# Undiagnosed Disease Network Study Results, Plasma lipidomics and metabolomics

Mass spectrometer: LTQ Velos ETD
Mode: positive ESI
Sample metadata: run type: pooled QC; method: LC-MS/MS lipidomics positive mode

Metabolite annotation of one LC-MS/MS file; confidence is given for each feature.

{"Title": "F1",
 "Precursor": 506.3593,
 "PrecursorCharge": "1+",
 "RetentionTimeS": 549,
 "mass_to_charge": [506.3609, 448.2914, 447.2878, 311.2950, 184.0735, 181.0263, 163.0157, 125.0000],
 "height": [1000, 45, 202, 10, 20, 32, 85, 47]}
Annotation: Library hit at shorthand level: LPC O-18:2 | C26H52NO6P | [M+H]+.
Peak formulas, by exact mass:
  m/z 125.0000 C2H6O4P+
  m/z 163.0157 C5H8O4P+
  m/z 181.0263 C5H10O5P+
  m/z 184.0735 C5H15NO4P+
  m/z 447.2878 C23H44O6P+ loss of C3H9N
  m/z 506.3609 C26H53NO6P+ (precursor)

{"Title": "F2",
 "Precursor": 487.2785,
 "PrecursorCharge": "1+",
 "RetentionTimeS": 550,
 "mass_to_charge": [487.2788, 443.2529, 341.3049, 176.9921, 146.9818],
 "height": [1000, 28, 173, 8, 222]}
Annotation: Ion C23H45NaO7P+, likely [M+Na]+ of C23H45O7P; structure open. Class: Glycerophospholipids. Confidence 0.90.
Peak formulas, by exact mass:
  m/z 146.9818 C2H5NaO4P+
  m/z 341.3049 C21H41O3+ loss of C2H4NaO4P
  m/z 443.2529 C21H41NaO6P+ loss of C2H4O
  m/z 487.2788 C23H45NaO7P+ (precursor)
Chance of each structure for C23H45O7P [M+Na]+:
  CCCCCCCCCCCCCCCCCC(=O)OCC(O)COP1(=O)OCCO1 (in silico): 19%
  not listed: 81%

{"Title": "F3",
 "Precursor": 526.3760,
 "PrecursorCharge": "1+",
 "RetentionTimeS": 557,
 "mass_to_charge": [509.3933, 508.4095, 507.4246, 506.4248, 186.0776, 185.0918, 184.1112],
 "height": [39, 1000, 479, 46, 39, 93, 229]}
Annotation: Unknown.
